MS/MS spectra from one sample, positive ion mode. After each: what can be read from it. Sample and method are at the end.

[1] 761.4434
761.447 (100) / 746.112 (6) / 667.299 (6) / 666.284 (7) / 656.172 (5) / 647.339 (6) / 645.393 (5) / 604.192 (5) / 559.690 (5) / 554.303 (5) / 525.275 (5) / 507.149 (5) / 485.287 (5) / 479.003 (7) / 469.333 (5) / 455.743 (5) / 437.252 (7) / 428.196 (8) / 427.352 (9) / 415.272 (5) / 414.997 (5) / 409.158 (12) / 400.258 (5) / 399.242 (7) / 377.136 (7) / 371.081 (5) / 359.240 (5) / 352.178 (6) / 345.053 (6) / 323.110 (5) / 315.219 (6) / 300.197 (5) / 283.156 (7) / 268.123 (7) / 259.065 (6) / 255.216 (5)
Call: Unassigned. Observed at 5.4 min.

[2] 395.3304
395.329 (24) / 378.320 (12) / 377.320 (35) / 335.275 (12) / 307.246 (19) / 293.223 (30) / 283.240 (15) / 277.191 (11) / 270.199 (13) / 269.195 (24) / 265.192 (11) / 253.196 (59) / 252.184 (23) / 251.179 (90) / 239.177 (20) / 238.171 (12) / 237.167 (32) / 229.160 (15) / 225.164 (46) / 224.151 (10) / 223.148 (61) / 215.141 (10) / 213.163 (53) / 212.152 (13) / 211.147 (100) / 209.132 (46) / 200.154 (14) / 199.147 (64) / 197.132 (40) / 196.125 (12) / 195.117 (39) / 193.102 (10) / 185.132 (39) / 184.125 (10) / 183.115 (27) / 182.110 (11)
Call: Composition C28H43O+; not identified further. Observed at 8.9 min.
Peak formulas, by exact mass: 395.329: C28H43O+ precursor; 377.320: C28H41+ (loss of H2O); 253.196: C19H25+; 251.179: C19H23+; 225.164: C17H21+; 223.148: C17H19+; 213.163: C16H21+; 211.147: C16H19+; 209.132: C16H17+; 199.147: C15H19+; 197.132: C15H17+; 196.125: C15H16+•; 195.117: C15H15+; 185.132: C14H17+; 184.125: C14H16+•

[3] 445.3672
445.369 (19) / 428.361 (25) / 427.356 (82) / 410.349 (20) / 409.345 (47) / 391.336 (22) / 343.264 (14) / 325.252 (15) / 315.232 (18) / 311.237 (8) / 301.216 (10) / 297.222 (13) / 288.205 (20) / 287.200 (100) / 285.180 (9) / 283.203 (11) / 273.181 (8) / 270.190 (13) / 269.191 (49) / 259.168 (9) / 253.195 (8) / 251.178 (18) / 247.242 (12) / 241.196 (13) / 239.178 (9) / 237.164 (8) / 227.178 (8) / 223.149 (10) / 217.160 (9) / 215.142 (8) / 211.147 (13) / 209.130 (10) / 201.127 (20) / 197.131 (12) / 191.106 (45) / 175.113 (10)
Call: C29H49O3+; most likely C29H48O3 as [M+H]+. No structure assigned. Class: Steroids and steroid derivatives. Observed at 7.2 min.
Peak formulas, by exact mass: 445.369: C29H49O3+ precursor; 427.356: C29H47O2+ (loss of H2O); 409.345: C29H45O+ (loss of 2 H2O); 391.336: C29H43+ (loss of 3 H2O); 343.264: C23H35O2+; 315.232: C21H31O2+; 301.216: C20H29O2+; 287.200: C19H27O2+; 259.168: C17H23O2+; 247.242: C18H31+; 237.164: C18H21+; 223.149: C17H19+; 211.147: C16H19+; 201.127: C14H17O+; 191.106: C12H15O2+

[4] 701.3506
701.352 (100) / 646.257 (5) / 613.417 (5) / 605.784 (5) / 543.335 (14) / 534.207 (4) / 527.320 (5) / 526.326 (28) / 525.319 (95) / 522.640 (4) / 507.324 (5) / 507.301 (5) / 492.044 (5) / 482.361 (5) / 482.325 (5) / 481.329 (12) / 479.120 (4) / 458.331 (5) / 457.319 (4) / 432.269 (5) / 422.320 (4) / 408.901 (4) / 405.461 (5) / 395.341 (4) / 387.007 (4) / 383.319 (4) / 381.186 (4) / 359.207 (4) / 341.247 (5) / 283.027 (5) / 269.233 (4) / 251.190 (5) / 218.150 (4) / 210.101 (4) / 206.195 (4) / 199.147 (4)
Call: Composition C36H54NaO12+; not identified further. Observed at 5.2 min.
Peak formulas, by exact mass: 701.352: C36H54NaO12+ precursor; 526.326: C30H47NaO6+•; 525.319: C30H46NaO6+; 381.186: C27H25O2+; 359.207: C18H31O7+; 341.247: C23H33O2+; 283.027: C6H12NaO11+

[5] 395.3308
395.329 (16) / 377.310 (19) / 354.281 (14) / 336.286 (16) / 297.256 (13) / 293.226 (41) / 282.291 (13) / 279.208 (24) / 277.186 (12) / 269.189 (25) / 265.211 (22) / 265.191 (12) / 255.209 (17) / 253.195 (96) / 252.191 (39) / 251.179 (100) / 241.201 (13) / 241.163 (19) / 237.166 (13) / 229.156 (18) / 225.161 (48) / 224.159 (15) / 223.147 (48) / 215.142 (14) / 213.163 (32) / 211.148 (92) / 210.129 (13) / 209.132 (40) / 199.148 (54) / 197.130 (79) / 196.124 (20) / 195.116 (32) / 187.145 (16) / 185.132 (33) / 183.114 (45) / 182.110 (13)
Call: Composition C28H43O+; not identified further. Observed at 7.8 min.
Peak formulas, by exact mass: 395.329: C28H43O+ precursor; 297.256: C22H33+ (loss of C6H10O); 293.226: C22H29+; 269.189: C19H25O+; 253.195: C19H25+; 251.179: C19H23+; 213.163: C16H21+; 211.148: C16H19+; 209.132: C16H17+; 199.148: C15H19+; 196.124: C15H16+•; 195.116: C15H15+; 185.132: C14H17+; 182.110: C14H14+•

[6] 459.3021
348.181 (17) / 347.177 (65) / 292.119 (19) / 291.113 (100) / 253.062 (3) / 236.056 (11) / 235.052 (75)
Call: C28H44O3P+; most likely C28H43O3P as [M+H]+. No structure assigned. Observed at 9.4 min.
Peak formulas, by exact mass: 347.177: C20H28O3P+; 291.113: C16H20O3P+; 235.052: C12H12O3P+
Structure candidates for C28H43O3P [M+H]+, most likely first: bis(2,4-ditert-butylphenyl) hydrogen phosphite, CC(C)(C)c1ccc(OP(O)Oc2ccc(C(C)(C)C)cc2C(C)(C)C)c(C(C)(C)C)c1: 0.49; bis(3,5-ditert-butylphenyl) hydrogen phosphite, CC(C)(C)c1cc(OP(O)Oc2cc(C(C)(C)C)cc(C(C)(C)C)c2)cc(C(C)(C)C)c1: 0.03; bis(3,4-ditert-butylphenyl) hydrogen phosphite, CC(C)(C)c1ccc(OP(O)Oc2ccc(C(C)(C)C)c(C(C)(C)C)c2)cc1C(C)(C)C: 0.03; something else: 0.45

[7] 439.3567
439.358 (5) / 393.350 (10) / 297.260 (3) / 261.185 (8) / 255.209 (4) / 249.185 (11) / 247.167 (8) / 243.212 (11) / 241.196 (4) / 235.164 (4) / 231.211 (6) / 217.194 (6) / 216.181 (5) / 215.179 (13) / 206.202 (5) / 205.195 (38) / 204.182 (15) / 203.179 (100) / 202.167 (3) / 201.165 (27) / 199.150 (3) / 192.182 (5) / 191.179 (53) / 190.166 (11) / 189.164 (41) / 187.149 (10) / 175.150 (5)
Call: Composition C30H47O2+; not identified further. Class: Prenol lipids. Observed at 7.9 min.
Peak formulas, by exact mass: 439.358: C30H47O2+ precursor; 393.350: C29H45+ (loss of CH2O2); 261.185: C17H25O2+; 249.185: C16H25O2+; 231.211: C17H27+; 215.179: C16H23+; 205.195: C15H25+; 203.179: C15H23+; 191.179: C14H23+; 189.164: C14H21+; 187.149: C14H19+

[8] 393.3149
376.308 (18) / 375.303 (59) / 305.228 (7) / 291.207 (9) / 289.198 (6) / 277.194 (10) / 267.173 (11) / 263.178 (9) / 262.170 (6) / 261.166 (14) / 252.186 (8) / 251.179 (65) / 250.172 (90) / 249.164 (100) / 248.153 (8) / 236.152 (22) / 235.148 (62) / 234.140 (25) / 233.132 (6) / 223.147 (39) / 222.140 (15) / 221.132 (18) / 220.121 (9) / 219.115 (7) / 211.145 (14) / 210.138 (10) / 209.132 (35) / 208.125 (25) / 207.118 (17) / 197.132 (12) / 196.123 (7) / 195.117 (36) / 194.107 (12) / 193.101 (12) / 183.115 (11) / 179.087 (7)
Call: Best ion formula, uncertain: C28H41O+. Observed at 8.7 min.
Peak formulas, by exact mass: 375.303: C28H39+ (loss of H2O); 277.194: C21H25+; 267.173: C19H23O+; 263.178: C20H23+; 251.179: C19H23+; 250.172: C19H22+•; 249.164: C19H21+; 235.148: C18H19+; 234.140: C18H18+•; 223.147: C17H19+; 222.140: C17H18+•; 221.132: C17H17+; 209.132: C16H17+; 208.125: C16H16+•; 197.132: C15H17+; 195.117: C15H15+; 193.101: C15H13+

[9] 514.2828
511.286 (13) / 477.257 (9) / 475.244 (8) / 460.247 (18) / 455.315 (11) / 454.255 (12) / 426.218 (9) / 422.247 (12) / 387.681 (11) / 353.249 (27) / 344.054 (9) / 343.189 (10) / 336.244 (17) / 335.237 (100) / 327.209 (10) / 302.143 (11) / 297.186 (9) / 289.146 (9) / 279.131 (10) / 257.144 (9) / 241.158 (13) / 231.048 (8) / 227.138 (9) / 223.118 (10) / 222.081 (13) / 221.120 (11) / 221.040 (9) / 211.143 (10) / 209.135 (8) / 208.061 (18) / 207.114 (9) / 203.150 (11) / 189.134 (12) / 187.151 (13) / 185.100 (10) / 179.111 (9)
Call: Composition C26H44NO7S+; not identified further. Observed at 4.1 min.
Peak formulas, by exact mass: 460.247: C23H40O7S+•; 422.247: C24H38O4S+•; 353.249: C21H37O2S+; 336.244: C24H32O+•; 335.237: C24H31O+; 302.143: C14H24NO4S+; 289.146: C14H25O4S+; 241.158: C17H21O+; 231.048: C13H11O2S+; 223.118: C9H19O6+; 221.120: C10H21O3S+; 209.135: C13H21S+; 187.151: C11H23S+; 185.100: C10H17OS+; 179.111: C8H19O2S+
Structure candidates for C26H43NO7S [M+H]+, most likely first: 7-oxo-taurodeoxycholate, CC(CCC(=O)NCCS(=O)(=O)O)C1CCC2C3C(=O)CC4CC(O)CCC4(C)C3CC(O)C12C: 0.38; something else: 0.62

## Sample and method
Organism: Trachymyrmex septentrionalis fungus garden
Acquired on: maXis
Study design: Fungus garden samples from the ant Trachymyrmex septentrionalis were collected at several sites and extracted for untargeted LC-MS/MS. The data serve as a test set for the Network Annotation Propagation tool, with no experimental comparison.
Material: fungus garden
Extract: dichloromethane/methanol
Method: C18 reversed phase, ESI, maXis Q-TOF
Project: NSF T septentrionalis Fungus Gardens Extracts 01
